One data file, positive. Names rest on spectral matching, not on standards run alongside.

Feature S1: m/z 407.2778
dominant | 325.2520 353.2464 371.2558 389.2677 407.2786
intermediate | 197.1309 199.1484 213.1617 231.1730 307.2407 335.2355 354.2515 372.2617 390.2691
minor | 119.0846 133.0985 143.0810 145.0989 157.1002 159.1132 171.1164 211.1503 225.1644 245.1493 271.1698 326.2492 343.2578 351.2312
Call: Tentative: 3-alpha-7-beta-12-keto (C24H38O5, [M+H]+), CC(CCC(=O)O)C1CCC2C3C(O)CC4CC(O)CCC4(C)C3CC(=O)C12C, or a close isomer. Belongs to Steroids and steroid derivatives. Retention 255 s.
Peak formulas, by exact mass: 119.0846 = C9H11+; 157.1002 = C12H13+; 171.1164 = C13H15+; 197.1309 = C15H17+; 199.1484 = C15H19+; 231.1730 = C16H23O+; 307.2407 = C23H31+; 325.2520 = C23H33O+ (loss of CH6O4); 335.2355 = C24H31O+ (loss of H8O4); 353.2464 = C24H33O2+ (loss of 3 H2O); 371.2558 = C24H35O3+ (loss of 2 H2O); 389.2677 = C24H37O4+ (loss of H2O); 407.2786 = C24H39O5+ precursor

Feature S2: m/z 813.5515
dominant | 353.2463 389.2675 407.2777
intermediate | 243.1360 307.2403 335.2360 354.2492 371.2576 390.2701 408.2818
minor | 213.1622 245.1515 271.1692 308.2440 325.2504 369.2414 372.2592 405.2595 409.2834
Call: Composition C48H77O10+; not identified further. Likely class: Steroids and steroid derivatives. Estimated probability 1.00. Retention 271 s.
Peak formulas, by exact mass: 213.1622 = C16H21+; 243.1360 = C16H19O2+; 245.1515 = C16H21O2+; 307.2403 = C23H31+; 335.2360 = C24H31O+; 353.2463 = C24H33O2+; 371.2576 = C24H35O3+; 389.2675 = C24H37O4+; 407.2777 = C24H39O5+

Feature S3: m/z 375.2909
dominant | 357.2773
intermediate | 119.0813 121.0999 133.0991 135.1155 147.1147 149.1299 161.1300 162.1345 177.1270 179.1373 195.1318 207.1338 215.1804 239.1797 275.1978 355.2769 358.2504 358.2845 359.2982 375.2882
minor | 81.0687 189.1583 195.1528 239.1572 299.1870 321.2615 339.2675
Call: Composition C24H39O3+; not identified further. Likely class: Steroids and steroid derivatives. Estimated probability 0.95. Retention 296 s.
Peak formulas, by exact mass: 81.0687 = C6H9+; 121.0999 = C9H13+; 135.1155 = C10H15+; 177.1270 = C12H17O+; 339.2675 = C24H35O+ (loss of 2 H2O); 357.2773 = C24H37O2+ (loss of H2O); 358.2845 = C24H38O2+•; 375.2882 = C24H39O3+ precursor

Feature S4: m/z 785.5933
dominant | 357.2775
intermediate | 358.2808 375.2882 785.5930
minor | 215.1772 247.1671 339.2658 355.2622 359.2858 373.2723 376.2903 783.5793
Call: Composition C48H81O8+; not identified further. Likely class: Steroids and steroid derivatives. Estimated probability 1.00. Retention 329 s.
Peak formulas, by exact mass: 339.2658 = C24H35O+; 355.2622 = C24H35O2+; 357.2775 = C24H37O2+; 373.2723 = C24H37O3+; 375.2882 = C24H39O3+; 785.5930 = C48H81O8+ precursor

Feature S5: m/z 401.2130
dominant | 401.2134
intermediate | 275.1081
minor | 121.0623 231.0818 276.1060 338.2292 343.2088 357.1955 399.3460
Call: Likely formula C18H34O8 ([M+Na]+, ion C18H34NaO8+). Likely class: Carboxylic acids and derivatives. Estimated probability 0.96. Retention 302 s.
Peak formulas, by exact mass: 121.0623 = C6H10NaO+; 275.1081 = C10H20NaO7+; 401.2134 = C18H34NaO8+ precursor
Candidates for C18H34O8 [M+Na]+, with the chance of each: CCCCCCCC(=O)OCCOCCOCCOCCOCC(=O)O 0.48; CCCCC(CC)C(=O)OCCOCCOCCOCCOCC(=O)O 0.25; something else 0.27

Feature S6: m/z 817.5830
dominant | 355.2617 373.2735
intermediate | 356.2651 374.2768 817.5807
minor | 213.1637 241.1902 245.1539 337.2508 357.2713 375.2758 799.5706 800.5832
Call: Composition C48H81O10+; not identified further. Likely class: Steroids and steroid derivatives. Estimated probability 1.00. Retention 288 s.
Peak formulas, by exact mass: 213.1637 = C16H21+; 245.1539 = C16H21O2+; 337.2508 = C24H33O+; 355.2617 = C24H35O2+; 373.2735 = C24H37O3+; 799.5706 = C48H79O9+ (loss of H2O); 817.5807 = C48H81O10+ precursor

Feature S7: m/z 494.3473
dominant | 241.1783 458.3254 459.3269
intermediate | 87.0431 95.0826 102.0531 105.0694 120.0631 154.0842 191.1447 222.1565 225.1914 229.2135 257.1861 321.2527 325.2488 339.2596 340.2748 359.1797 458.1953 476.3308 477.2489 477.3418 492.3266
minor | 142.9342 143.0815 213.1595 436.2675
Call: Composition C28H48NO6+; not identified further. Likely class: Steroids and steroid derivatives. Estimated probability 0.96. Retention 294 s.
Peak formulas, by exact mass: 87.0431 = C4H7O2+; 105.0694 = C8H9+; 241.1783 = C14H25O3+; 340.2748 = C24H36O+•; 436.2675 = C24H38NO6+ (loss of C4H10); 458.3254 = C28H44NO4+ (loss of 2 H2O); 477.3418 = C28H47NO5+•

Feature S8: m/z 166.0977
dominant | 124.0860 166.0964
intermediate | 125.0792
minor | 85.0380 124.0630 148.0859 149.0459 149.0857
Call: Likely formula C8H11N3O ([M+H]+, ion C8H12N3O+). Likely class: Organonitrogen compounds. Estimated probability 0.95. Retention 617 s.
Peak formulas, by exact mass: 124.0860 = C6H10N3+ (loss of C2H2O); 148.0859 = C8H10N3+ (loss of H2O); 166.0964 = C8H12N3O+ precursor
Candidates for C8H11N3O [M+H]+, with the chance of each: N-(4,6-dimethylpyrimidin-2-yl)acetamide, CC(=O)Nc1nc(C)cc(C)n1 0.05; N-(2,5-dimethylpyrimidin-4-yl)acetamide, CC(=O)Nc1nc(C)ncc1C (in silico) 0.05; something else 0.90

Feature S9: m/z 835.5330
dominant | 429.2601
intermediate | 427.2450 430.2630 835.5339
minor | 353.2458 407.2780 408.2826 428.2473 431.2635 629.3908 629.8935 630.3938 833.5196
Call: Composition C48H76NaO10+; not identified further. Likely class: Steroids and steroid derivatives. Estimated probability 1.00. Retention 271 s.

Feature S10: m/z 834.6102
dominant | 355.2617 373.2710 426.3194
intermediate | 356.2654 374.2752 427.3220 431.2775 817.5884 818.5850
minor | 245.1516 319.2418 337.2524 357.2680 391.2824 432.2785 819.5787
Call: Composition C48H84NO10+; not identified further. Likely class: Steroids and steroid derivatives. Estimated probability 0.97. Retention 289 s.
Peak formulas, by exact mass: 245.1516 = C16H21O2+; 337.2524 = C24H33O+; 355.2617 = C24H35O2+; 373.2710 = C24H37O3+; 391.2824 = C24H39O4+; 426.3194 = C24H44NO5+; 431.2775 = C26H39O5+; 818.5850 = C48H82O10+•

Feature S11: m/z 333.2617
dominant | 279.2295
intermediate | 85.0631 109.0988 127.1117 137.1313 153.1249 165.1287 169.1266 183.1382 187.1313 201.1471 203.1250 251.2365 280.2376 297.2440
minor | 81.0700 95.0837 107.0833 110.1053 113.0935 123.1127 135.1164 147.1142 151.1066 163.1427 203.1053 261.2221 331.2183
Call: Likely formula C18H36O5 ([M+H]+, ion C18H37O5+). Likely class: Fatty Acyls. Estimated probability 0.95. Retention 293 s.
Peak formulas, by exact mass: 81.0700 = C6H9+; 127.1117 = C8H15O+; 135.1164 = C10H15+; 137.1313 = C10H17+; 183.1382 = C11H19O2+; 187.1313 = C10H19O3+; 201.1471 = C11H21O3+; 251.2365 = C17H31O+ (loss of CH6O4); 261.2221 = C18H29O+ (loss of H8O4); 279.2295 = C18H31O2+ (loss of 3 H2O)
Candidates for C18H36O5 [M+H]+, with the chance of each: 10,11,12-trihydroxyoctadecanoic acid, CCCCCCC(O)C(O)C(O)CCCCCCCCC(=O)O 0.09; 9,11,12-trihydroxyoctadecanoic acid, CCCCCCC(O)C(O)CC(O)CCCCCCCC(=O)O 0.04; 9,10,12-trihydroxyoctadecanoic acid, CCCCCCC(O)CC(O)C(O)CCCCCCCC(=O)O 0.04; Isophloionolic acid, O=C(O)CCCCCCCC(O)C(O)CCCCCCCCO 0.03; something else 0.80

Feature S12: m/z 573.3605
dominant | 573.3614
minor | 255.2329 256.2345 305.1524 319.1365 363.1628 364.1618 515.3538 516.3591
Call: Likely formula C28H54O10 ([M+Na]+, ion C28H54NaO10+). Estimated probability 0.94. Retention 417 s.
Peak formulas, by exact mass: 255.2329 = C16H31O2+; 573.3614 = C28H54NaO10+ precursor
Candidates for C28H54O10 [M+Na]+, with the chance of each: CCCCCCCCCCCCCC(=O)OCCOCCOCCOCCOCCOCCOCC(=O)O (in silico) 0.22; something else 0.78

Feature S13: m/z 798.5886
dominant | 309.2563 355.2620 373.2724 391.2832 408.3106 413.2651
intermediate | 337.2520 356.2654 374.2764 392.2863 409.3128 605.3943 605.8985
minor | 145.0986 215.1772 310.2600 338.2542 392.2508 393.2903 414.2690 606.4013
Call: Composition C48H80NO8+; not identified further. This ion alone may not settle the call. Estimated probability 0.93. Retention 311 s.
Peak formulas, by exact mass: 309.2563 = C23H33+; 337.2520 = C24H33O+; 355.2620 = C24H35O2+; 373.2724 = C24H37O3+; 391.2832 = C24H39O4+; 408.3106 = C24H42NO4+; 413.2651 = C26H37O4+

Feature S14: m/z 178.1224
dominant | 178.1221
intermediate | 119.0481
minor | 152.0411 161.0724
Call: Composition C11H16NO+; not identified further. Estimated probability 0.92. Retention 578 s.
Peak formulas, by exact mass: 119.0481 = C8H7O+ (loss of C3H9N); 178.1221 = C11H16NO+ precursor

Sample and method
Organism: Homo sapiens
Acquired on: maXis
Study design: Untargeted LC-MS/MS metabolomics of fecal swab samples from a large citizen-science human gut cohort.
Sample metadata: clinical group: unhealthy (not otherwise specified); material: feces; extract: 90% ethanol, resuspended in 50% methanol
Title: AmericanGut3K dataset
